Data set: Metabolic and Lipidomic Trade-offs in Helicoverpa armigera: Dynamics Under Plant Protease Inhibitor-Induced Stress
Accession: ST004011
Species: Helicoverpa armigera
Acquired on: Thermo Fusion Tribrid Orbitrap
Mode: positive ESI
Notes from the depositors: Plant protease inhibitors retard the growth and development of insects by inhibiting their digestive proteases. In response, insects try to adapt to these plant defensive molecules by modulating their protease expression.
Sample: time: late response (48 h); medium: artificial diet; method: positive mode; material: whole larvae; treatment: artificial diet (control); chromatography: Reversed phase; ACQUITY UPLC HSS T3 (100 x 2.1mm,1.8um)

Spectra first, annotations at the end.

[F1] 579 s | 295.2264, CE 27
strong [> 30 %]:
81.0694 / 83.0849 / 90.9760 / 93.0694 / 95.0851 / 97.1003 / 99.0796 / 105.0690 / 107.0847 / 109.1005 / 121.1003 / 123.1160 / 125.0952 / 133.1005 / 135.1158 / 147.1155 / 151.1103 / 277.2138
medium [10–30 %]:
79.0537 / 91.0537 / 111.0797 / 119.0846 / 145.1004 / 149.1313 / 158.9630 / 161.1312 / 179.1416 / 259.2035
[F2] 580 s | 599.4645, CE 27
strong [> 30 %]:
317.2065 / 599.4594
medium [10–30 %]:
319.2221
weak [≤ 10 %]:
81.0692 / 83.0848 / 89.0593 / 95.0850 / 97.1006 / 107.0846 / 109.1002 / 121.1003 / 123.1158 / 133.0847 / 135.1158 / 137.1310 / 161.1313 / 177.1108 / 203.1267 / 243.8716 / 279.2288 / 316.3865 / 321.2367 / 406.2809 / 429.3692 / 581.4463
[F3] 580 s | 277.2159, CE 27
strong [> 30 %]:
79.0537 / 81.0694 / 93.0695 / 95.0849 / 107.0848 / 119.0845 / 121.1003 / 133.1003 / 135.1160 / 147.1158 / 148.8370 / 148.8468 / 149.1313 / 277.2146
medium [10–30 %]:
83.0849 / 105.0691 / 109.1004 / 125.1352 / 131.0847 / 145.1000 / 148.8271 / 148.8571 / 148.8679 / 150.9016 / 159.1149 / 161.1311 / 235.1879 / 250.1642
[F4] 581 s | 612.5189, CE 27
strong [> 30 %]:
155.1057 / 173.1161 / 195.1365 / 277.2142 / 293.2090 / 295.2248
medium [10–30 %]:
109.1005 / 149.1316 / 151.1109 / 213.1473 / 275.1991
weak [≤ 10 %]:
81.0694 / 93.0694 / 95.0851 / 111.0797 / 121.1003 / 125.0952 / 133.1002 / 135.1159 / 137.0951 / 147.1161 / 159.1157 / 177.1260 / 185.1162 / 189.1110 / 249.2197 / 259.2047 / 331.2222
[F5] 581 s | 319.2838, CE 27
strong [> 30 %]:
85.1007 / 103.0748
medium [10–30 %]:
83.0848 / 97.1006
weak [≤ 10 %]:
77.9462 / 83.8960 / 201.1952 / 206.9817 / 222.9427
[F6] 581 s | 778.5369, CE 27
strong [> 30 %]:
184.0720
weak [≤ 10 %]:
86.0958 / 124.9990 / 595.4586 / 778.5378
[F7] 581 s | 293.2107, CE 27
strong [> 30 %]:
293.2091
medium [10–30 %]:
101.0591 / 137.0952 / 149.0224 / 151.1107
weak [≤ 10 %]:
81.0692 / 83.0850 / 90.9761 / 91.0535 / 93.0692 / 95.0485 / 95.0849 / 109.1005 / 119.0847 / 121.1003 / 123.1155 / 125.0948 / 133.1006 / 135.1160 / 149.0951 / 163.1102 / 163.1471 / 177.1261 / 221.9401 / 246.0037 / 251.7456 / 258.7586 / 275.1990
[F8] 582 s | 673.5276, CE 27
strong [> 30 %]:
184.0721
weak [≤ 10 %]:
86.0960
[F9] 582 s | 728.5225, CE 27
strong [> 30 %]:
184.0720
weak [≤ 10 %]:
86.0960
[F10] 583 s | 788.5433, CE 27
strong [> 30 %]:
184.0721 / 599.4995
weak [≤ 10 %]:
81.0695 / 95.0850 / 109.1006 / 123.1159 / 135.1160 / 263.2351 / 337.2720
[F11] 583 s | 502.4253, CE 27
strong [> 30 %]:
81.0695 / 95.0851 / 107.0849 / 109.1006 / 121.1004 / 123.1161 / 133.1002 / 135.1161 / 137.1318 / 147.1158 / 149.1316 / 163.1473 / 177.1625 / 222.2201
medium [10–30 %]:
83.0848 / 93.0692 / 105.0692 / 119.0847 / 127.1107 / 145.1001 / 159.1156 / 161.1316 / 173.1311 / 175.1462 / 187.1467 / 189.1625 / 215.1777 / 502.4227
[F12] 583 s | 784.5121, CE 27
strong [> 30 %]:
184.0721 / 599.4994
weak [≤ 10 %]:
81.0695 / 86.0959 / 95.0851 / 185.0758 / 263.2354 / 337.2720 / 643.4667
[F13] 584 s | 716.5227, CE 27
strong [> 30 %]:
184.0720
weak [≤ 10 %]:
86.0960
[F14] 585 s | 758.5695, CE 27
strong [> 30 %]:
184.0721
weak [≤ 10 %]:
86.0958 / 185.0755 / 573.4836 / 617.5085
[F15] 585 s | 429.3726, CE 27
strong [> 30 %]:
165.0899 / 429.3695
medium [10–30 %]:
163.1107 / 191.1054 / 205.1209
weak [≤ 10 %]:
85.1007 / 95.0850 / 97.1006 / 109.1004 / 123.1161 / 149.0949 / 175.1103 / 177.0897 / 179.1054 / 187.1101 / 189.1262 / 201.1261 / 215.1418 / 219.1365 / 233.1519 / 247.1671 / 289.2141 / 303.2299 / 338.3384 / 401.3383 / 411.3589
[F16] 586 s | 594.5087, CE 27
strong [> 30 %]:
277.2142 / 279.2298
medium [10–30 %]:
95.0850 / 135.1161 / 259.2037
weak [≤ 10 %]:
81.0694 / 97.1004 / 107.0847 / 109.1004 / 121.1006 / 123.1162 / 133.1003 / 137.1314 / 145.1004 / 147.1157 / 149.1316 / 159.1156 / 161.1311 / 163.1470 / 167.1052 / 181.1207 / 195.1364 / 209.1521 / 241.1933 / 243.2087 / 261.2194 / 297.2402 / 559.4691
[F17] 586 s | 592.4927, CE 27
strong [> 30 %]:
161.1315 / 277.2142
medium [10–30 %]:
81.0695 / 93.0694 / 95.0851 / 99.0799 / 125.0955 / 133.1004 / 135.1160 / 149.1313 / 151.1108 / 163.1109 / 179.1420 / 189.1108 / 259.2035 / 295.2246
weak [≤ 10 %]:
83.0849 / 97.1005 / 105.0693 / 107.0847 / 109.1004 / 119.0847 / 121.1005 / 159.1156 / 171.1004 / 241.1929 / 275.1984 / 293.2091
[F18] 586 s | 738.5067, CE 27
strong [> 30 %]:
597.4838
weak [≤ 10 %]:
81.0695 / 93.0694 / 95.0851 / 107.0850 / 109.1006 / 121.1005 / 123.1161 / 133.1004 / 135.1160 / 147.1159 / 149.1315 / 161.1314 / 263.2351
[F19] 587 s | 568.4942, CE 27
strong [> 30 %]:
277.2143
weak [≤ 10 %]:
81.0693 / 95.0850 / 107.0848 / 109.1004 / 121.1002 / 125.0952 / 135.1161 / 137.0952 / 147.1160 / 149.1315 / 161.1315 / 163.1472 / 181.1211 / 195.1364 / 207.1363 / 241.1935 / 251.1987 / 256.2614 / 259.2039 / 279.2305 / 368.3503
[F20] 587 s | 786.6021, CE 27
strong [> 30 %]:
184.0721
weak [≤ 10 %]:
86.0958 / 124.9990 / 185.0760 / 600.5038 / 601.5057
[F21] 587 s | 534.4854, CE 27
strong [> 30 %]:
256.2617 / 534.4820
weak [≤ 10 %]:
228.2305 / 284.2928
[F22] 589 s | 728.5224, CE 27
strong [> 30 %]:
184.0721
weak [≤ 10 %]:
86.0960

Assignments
F1 (295.2264): The ion is C18H31O3+.
Annotated peaks: 79.0537 C6H7+ | 81.0694 C6H9+ | 83.0849 C6H11+ | 91.0537 C7H7+ | 93.0694 C7H9+ | 95.0851 C7H11+ | 97.1003 C7H13+ | 99.0796 C6H11O+ | 105.0690 C8H9+ | 107.0847 C8H11+ | 109.1005 C8H13+ | 111.0797 C7H11O+ | 119.0846 C9H11+ | 121.1003 C9H13+ | 123.1160 C9H15+ | 125.0952 C8H13O+ | 133.1005 C10H13+ | 135.1158 C10H15+ | 145.1004 C11H13+ | 147.1155 C11H15+ | 149.1313 C11H17+ | 151.1103 C10H15O+ | 161.1312 C12H17+ | 179.1416 C12H19O+ | 259.2035 C18H27O+ loss of 2 H2O | 277.2138 C18H29O2+ loss of H2O
F2 (599.4645): The ion is C36H64NaO5+. Another ion of the same compound would help confirm this.
Annotated peaks: 81.0692 C6H9+ | 83.0848 C6H11+ | 95.0850 C7H11+ | 97.1006 C7H13+ | 107.0846 C8H11+ | 109.1002 C8H13+ | 121.1003 C9H13+ | 123.1158 C9H15+ | 135.1158 C10H15+ | 137.1310 C10H17+ | 161.1313 C12H17+ | 203.1267 C10H19O4+ | 279.2288 C16H32NaO2+ | 317.2065 C18H30NaO3+ | 319.2221 C18H32NaO3+ | 599.4594 C36H64NaO5+ (precursor)
F3 (277.2159): The ion is C18H29O2+. Likely class: Fatty Acyls. (p = 1.00) Co-elutes with F1, which gives this ion as a fragment: possibly formed in the source.
Annotated peaks: 79.0537 C6H7+ | 81.0694 C6H9+ | 83.0849 C6H11+ | 93.0695 C7H9+ | 95.0849 C7H11+ | 105.0691 C8H9+ | 107.0848 C8H11+ | 109.1004 C8H13+ | 119.0845 C9H11+ | 121.1003 C9H13+ | 131.0847 C10H11+ | 133.1003 C10H13+ | 135.1160 C10H15+ | 145.1000 C11H13+ | 147.1158 C11H15+ | 149.1313 C11H17+ | 161.1311 C12H17+ | 277.2146 C18H29O2+ (precursor)
F4 (612.5189): Ion C36H70NO6+, likely [M+NH4]+ of C36H66O6; structure open.
Annotated peaks: 81.0694 C6H9+ | 93.0694 C7H9+ | 95.0851 C7H11+ | 109.1005 C8H13+ | 111.0797 C7H11O+ | 121.1003 C9H13+ | 125.0952 C8H13O+ | 133.1002 C10H13+ | 135.1159 C10H15+ | 137.0951 C9H13O+ | 147.1161 C11H15+ | 149.1316 C11H17+ | 151.1109 C10H15O+ | 155.1057 C9H15O2+ | 159.1157 C12H15+ | 173.1161 C9H17O3+ | 177.1260 C12H17O+ | 185.1162 C10H17O3+ | 189.1110 C9H17O4+ | 195.1365 C12H19O2+ | 213.1473 C12H21O3+ | 249.2197 C17H29O+ | 259.2047 C18H27O+ | 275.1991 C18H27O2+ | 277.2142 C18H29O2+ | 293.2090 C18H29O3+ | 295.2248 C18H31O3+
F5 (319.2838): Ion C18H39O4+, likely [M+H]+ of C18H38O4; structure open. Likely class: Organooxygen compounds.
Annotated peaks: 83.0848 C6H11+ | 85.1007 C6H13+ | 97.1006 C7H13+ | 103.0748 C5H11O2+
Ranked candidates for C18H38O4 [M+H]+: 1-[2-[2-(2-methoxyethoxy)ethoxy]ethoxy]undecane, CCCCCCCCCCCOCCOCCOCCOC, p=0.11 | other, p=0.89
F6 (778.5369): Lipid: PC 36:6 (C44H76NO8P, [M+H]+). Only the total of carbons and double bonds is known.
Annotated peaks: 184.0720 C5H15NO4P+ | 778.5378 C44H77NO8P+ (precursor)
F7 (293.2107): The ion is C18H29O3+. (p = 1.00).
Annotated peaks: 81.0692 C6H9+ | 83.0850 C6H11+ | 91.0535 C7H7+ | 93.0692 C7H9+ | 95.0485 C6H7O+ | 95.0849 C7H11+ | 101.0591 C5H9O2+ | 109.1005 C8H13+ | 119.0847 C9H11+ | 121.1003 C9H13+ | 123.1155 C9H15+ | 125.0948 C8H13O+ | 133.1006 C10H13+ | 135.1160 C10H15+ | 137.0952 C9H13O+ | 149.0951 C10H13O+ | 151.1107 C10H15O+ | 163.1102 C11H15O+ | 163.1471 C12H19+ | 177.1261 C12H17O+ | 275.1990 C18H27O2+ loss of H2O | 293.2091 C18H29O3+ (precursor)
F8 (673.5276): Ion C37H74N2O6P+, likely [M+H]+ of C37H73N2O6P; structure open. Likely class: Sphingolipids.
Annotated peaks: 184.0721 C5H15NO4P+
F9 (728.5225): [M+H]+ of PC 32:3, C40H74NO8P. (p = 0.97).
Annotated peaks: 184.0720 C5H15NO4P+
F10 (788.5433): The ion is C42H79NO10P+. Likely class: Glycerophospholipids. (p = 0.92).
Annotated peaks: 95.0850 C7H11+ | 184.0721 C5H15NO4P+ | 263.2351 C18H31O+ | 337.2720 C21H37O3+ | 599.4995 C39H67O4+
F11 (502.4253): The ion is C32H56NO3+. (p = 1.00).
Annotated peaks: 81.0695 C6H9+ | 83.0848 C6H11+ | 93.0692 C7H9+ | 95.0851 C7H11+ | 105.0692 C8H9+ | 107.0849 C8H11+ | 109.1006 C8H13+ | 119.0847 C9H11+ | 121.1004 C9H13+ | 123.1161 C9H15+ | 127.1107 C8H15O+ | 133.1002 C10H13+ | 135.1161 C10H15+ | 137.1318 C10H17+ | 145.1001 C11H13+ | 147.1158 C11H15+ | 149.1316 C11H17+ | 159.1156 C12H15+ | 161.1316 C12H17+ | 163.1473 C12H19+ | 173.1311 C13H17+ | 175.1462 C13H19+ | 177.1625 C13H21+ | 187.1467 C14H19+ | 189.1625 C14H21+ | 215.1777 C16H23+ | 222.2201 C15H28N+ | 502.4227 C32H56NO3+ (precursor)
F12 (784.5121): Ion C42H75NO10P+, likely [M+H]+ of C42H74NO10P; structure open. Likely class: Glycerophospholipids.
Annotated peaks: 184.0721 C5H15NO4P+ | 599.4994 C39H67O4+ | 643.4667 C36H68O7P+
F13 (716.5227): The ion is C39H75NO8P+. Likely class: Glycerophospholipids.
Annotated peaks: 184.0720 C5H15NO4P+
F14 (758.5695): Lipid: PC 34:2 (C42H80NO8P, [M+H]+). Only the total of carbons and double bonds is known.
Annotated peaks: 184.0721 C5H15NO4P+ | 573.4836 C37H65O4+ | 617.5085 C39H69O5+
F15 (429.3726): The ion is C29H49O2+. Likely class: Prenol lipids. (p = 0.99).
Annotated peaks: 85.1007 C6H13+ | 149.0949 C10H13O+ | 163.1107 C11H15O+ | 165.0899 C10H13O2+ | 175.1103 C12H15O+ | 177.0897 C11H13O2+ | 191.1054 C12H15O2+ | 205.1209 C13H17O2+ | 219.1365 C14H19O2+ | 233.1519 C15H21O2+ | 401.3383 C27H45O2+ loss of C2H4 | 429.3695 C29H49O2+ (precursor)
F16 (594.5087): Ion C36H68NO5+, likely [M+NH4]+ of C36H64O5; structure open. Likely class: Fatty Acyls. (p = 0.94).
Annotated peaks: 81.0694 C6H9+ | 95.0850 C7H11+ | 107.0847 C8H11+ | 109.1004 C8H13+ | 121.1006 C9H13+ | 123.1162 C9H15+ | 133.1003 C10H13+ | 135.1161 C10H15+ | 137.1314 C10H17+ | 149.1316 C11H17+ | 161.1311 C12H17+ | 163.1470 C12H19+ | 241.1933 C18H25+ | 243.2087 C18H27+ | 259.2037 C18H27O+ | 261.2194 C18H29O+ | 277.2142 C18H29O2+ | 279.2298 C18H31O2+ | 297.2402 C18H33O3+ | 559.4691 C36H63O4+ loss of H2O + NH3
F17 (592.4927): Ion formula probably C36H66NO5+.
Annotated peaks: 81.0695 C6H9+ | 83.0849 C6H11+ | 93.0694 C7H9+ | 95.0851 C7H11+ | 97.1005 C7H13+ | 99.0799 C6H11O+ | 105.0693 C8H9+ | 107.0847 C8H11+ | 109.1004 C8H13+ | 119.0847 C9H11+ | 121.1005 C9H13+ | 125.0955 C8H13O+ | 133.1004 C10H13+ | 135.1160 C10H15+ | 149.1313 C11H17+ | 151.1108 C10H15O+ | 159.1156 C12H15+ | 161.1315 C12H17+ | 163.1109 C11H15O+ | 171.1004 C9H15O3+ | 179.1420 C12H19O+ | 189.1108 C9H17O4+ | 241.1929 C18H25+ | 259.2035 C18H27O+ | 275.1984 C18H27O2+ | 277.2142 C18H29O2+ | 293.2091 C18H29O3+ | 295.2246 C18H31O3+
F18 (738.5067): PE 36:5, C41H72NO8P, [M+H]+; phosphatidylethanolamine by its class-specific fragments.
Annotated peaks: 81.0695 C6H9+ | 95.0851 C7H11+ | 121.1005 C9H13+ | 597.4838 C39H65O4+
F19 (568.4942): Ion C34H66NO5+, likely [M+NH4]+ of C34H62O5; structure open. Likely class: Fatty Acyls. (p = 0.96).
Annotated peaks: 95.0850 C7H11+ | 121.1002 C9H13+ | 135.1161 C10H15+ | 149.1315 C11H17+ | 251.1987 C16H27O2+ | 256.2614 C16H34NO+ | 259.2039 C18H27O+ | 277.2143 C18H29O2+ | 279.2305 C18H31O2+
F20 (786.6021): phosphatidylcholine; PC 36:2; C44H84NO8P; [M+H]+. Sum composition; the individual chains are not resolved.
Annotated peaks: 184.0721 C5H15NO4P+
F21 (534.4854): The ion is C32H65NNaO3+. Another ion of the same compound would help confirm this.
Annotated peaks: 228.2305 C14H30NO+ | 256.2617 C16H34NO+ | 284.2928 C18H38NO+ | 534.4820 C32H65NNaO3+ (precursor)
F22 (728.5224): [M+H]+ of PC 32:3, C40H74NO8P. (p = 0.97).
Annotated peaks: 184.0721 C5H15NO4P+
